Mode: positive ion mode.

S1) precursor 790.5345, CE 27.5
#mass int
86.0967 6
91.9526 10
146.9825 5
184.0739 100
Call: Ion formula probably C45H77NO8P+. Retention time: 7.6 min.
Annotated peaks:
- 184.0739: C5H15NO4P+
- 86.0967: C5H12N+

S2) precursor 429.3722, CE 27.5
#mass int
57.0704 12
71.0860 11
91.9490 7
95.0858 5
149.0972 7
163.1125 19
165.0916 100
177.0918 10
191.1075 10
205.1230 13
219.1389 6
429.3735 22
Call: The ion is C29H49O2+. Confidence 0.99. Retention time: 7.5 min.
Annotated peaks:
- 429.3735: C29H49O2+ (precursor)
- 219.1389: C14H19O2+
- 205.1230: C13H17O2+
- 191.1075: C12H15O2+
- 177.0918: C11H13O2+
- 165.0916: C10H13O2+
- 163.1125: C11H15O+
- 149.0972: C10H13O+
- 95.0858: C7H11+
- 71.0860: C5H11+
- 57.0704: C4H9+
Ranked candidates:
- 0.12 Cc1c(C)c2c(c(C)c1O)C=CC(C)(CCCC(C)CCCC(C)CCCC(C)C)O2 as [M+H]+
- 0.09 Tocopherylquinone, CC1=C(C)C(=O)C(CCC(C)(O)CCCC(C)CCCC(C)CCCC(C)C)=C(C)C1=O as [M+H-H2O]+
- 0.04 Cc1c(C)c2c(c(C)c1O)CCC(C)(CCCC(C)CCCC(C)CCCC(C)(C)O)O2 as [M+H-H2O]+
- 0.03 13-hydroxy-alpha-tocopherol, Cc1c(C)c2c(c(C)c1O)CCC(C)(CCCC(C)CCCC(C)CCCC(C)CO)O2 as [M+H-H2O]+
- 0.72 something else

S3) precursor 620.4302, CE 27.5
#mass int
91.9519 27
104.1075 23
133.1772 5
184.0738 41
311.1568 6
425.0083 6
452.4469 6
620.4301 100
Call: Lipid: PC 24:1 (C32H62NO8P, [M+H]+). Retention time: 6.5 min.
Annotated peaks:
- 620.4301: C32H63NO8P+ (precursor)
- 452.4469: C29H58NO2+
- 184.0738: C5H15NO4P+
- 104.1075: C5H14NO+

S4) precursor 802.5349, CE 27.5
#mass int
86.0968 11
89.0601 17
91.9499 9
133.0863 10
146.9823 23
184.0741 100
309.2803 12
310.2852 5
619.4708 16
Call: The ion is C44H78NNaO8P+. This ion alone may not settle the call. Confidence 0.98. Retention time: 6.9 min.
Annotated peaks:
- 309.2803: C20H37O2+
- 146.9823: C2H5NaO4P+
- 86.0968: C5H12N+

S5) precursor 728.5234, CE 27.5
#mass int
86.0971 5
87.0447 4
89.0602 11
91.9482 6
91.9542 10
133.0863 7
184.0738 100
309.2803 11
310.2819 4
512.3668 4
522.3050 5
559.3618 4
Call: phosphatidylcholine; PC 32:3; C40H74NO8P; [M+H]+. Retention time: 6.8 min.
Annotated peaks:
- 309.2803: C20H37O2+
- 184.0738: C5H15NO4P+
- 87.0447: C4H7O2+
- 86.0971: C5H12N+

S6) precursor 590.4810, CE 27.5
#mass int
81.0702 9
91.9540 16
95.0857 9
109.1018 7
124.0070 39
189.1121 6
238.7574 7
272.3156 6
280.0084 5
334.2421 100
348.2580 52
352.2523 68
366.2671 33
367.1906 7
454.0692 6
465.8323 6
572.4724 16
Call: Level 3: C33H67NO5S | [M+H]+ | CCCCCCCCCCCCCCCC(O)C(CS(=O)(=O)O)NC(=O)CCCCCCCCCCCCCC or isomer Chain isomers are possible. Retention time: 7.4 min.
Annotated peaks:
- 572.4724: C33H66NO4S+ (H2O lost)
- 366.2671: C18H40NO4S+
- 352.2523: C17H38NO4S+
- 348.2580: C18H38NO3S+
- 334.2421: C17H36NO3S+
- 124.0070: C2H6NO3S+
- 109.1018: C8H13+
- 95.0857: C7H11+
- 81.0702: C6H9+

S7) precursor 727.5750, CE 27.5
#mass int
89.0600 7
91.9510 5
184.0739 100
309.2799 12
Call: sphingomyelin; SM 36:3;O2; C41H79N2O6P; [M+H]+. Retention time: 7.5 min.
Annotated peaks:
- 309.2799: C20H37O2+
- 184.0739: C5H15NO4P+

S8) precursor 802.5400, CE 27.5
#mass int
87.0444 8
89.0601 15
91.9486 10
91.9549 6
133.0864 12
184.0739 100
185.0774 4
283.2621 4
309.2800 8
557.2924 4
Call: PC 38:8, C46H76NO8P, [M+H]+; phosphatidylcholine by its class-specific fragments. Retention time: 6.5 min.
Annotated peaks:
- 309.2800: C20H37O2+
- 283.2621: C18H35O2+
- 184.0739: C5H15NO4P+
- 87.0444: C4H7O2+

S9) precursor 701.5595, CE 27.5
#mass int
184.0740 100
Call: Lipid: SM 34:2;O2 (C39H77N2O6P, [M+H]+). Retention time: 7.2 min.
Annotated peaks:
- 184.0740: C5H15NO4P+

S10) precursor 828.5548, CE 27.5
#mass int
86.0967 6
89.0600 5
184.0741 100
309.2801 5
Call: Fragments are those of a phosphatidylcholine. Mass fits PC 40:9, C48H78NO8P, as [M+H]+. Retention time: 6.5 min.
Annotated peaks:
- 309.2801: C20H37O2+
- 184.0741: C5H15NO4P+
- 86.0967: C5H12N+

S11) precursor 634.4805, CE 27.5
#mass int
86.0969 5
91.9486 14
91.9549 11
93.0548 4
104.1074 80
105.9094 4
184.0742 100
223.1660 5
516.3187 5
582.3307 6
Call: Likely formula C34H68NO7P ([M+H]+, ion C34H69NO7P+). Class: Glycerophospholipids. Confidence 0.97. Retention time: 7.3 min.
Annotated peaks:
- 184.0742: C5H15NO4P+
- 104.1074: C5H14NO+
- 93.0548: C3H9O3+
- 86.0969: C5H12N+

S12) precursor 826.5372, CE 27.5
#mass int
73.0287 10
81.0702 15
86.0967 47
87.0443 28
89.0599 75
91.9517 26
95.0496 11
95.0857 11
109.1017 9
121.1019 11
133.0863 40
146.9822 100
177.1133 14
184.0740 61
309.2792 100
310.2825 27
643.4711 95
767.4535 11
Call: [M+Na]+ of PC 38:7, C46H78NO8P. This ion alone may not settle the call. Confidence 0.93. Retention time: 6.9 min.
Annotated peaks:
- 146.9822: C2H5NaO4P+
- 121.1019: C9H13+
- 109.1017: C8H13+
- 95.0857: C7H11+
- 95.0496: C6H7O+
- 87.0443: C4H7O2+
- 86.0967: C5H12N+
- 81.0702: C6H9+
- 73.0287: C3H5O2+

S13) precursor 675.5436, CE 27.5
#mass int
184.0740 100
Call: Likely formula C37H75N2O6P ([M+H]+, ion C37H76N2O6P+). Confidence 0.96. Retention time: 6.9 min.
Annotated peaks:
- 184.0740: C5H15NO4P+

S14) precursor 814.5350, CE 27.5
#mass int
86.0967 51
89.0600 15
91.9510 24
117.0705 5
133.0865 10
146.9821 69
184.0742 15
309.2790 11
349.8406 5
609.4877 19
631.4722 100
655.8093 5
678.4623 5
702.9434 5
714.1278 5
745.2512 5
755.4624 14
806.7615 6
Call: Likely formula C45H78NO8P ([M+Na]+, ion C45H78NNaO8P+). Class: Glycerophospholipids. Confidence 0.94. Retention time: 7.6 min.
Annotated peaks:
- 755.4624: C42H69NaO8P+ (C3H9N lost)
- 146.9821: C2H5NaO4P+
- 117.0705: C9H9+
- 86.0967: C5H12N+

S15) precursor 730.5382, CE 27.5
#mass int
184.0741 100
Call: The ion is C40H77NO8P+. Confidence 1.00. Retention time: 7.4 min.
Annotated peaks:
- 184.0741: C5H15NO4P+

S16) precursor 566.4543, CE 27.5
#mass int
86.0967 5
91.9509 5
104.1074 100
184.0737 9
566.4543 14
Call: The ion is C30H65NO6P+. Class: Glycerophospholipids. Confidence 1.00. Retention time: 6.8 min.
Annotated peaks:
- 566.4543: C30H65NO6P+ (precursor)
- 184.0737: C5H15NO4P+
- 104.1074: C5H14NO+
- 86.0967: C5H12N+

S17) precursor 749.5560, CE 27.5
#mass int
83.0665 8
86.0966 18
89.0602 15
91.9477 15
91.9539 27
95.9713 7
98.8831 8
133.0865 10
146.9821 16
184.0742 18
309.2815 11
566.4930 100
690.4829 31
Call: [M+Na]+ of SM 36:3;O2, C41H79N2O6P. Confidence 0.94. Retention time: 7.5 min.
Annotated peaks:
- 690.4829: C38H70NNaO6P+ (C3H9N lost)
- 309.2815: C20H37O2+
- 146.9821: C2H5NaO4P+
- 86.0966: C5H12N+

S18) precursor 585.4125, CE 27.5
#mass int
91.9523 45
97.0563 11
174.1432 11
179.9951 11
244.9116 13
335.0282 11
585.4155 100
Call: Unassigned. Retention time: 6.4 min.

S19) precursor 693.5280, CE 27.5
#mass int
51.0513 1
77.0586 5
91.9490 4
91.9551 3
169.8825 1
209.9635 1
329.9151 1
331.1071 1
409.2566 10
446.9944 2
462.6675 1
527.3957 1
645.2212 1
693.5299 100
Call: Unassigned. Retention time: 7.2 min.

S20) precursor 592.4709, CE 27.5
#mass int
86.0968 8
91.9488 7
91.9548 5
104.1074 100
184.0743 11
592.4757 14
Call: [M+H]+ of LPC O-24:1, C32H66NO6P. Confidence 0.93. Retention time: 6.5 min.
Annotated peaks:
- 592.4757: C32H67NO6P+ (precursor)
- 184.0743: C5H15NO4P+
- 104.1074: C5H14NO+
- 86.0968: C5H12N+

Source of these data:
Source: Mus musculus
Instrument: Thermo Q Exactive Orbitrap
Run details: material: blood plasma; treatment: vehicle; medium: control diet; chromatography: Reversed phase; Thermo Acclaim C30 (150 x 2.1mm,3um); sample source: Plasma; diet: ctrl
Dataset: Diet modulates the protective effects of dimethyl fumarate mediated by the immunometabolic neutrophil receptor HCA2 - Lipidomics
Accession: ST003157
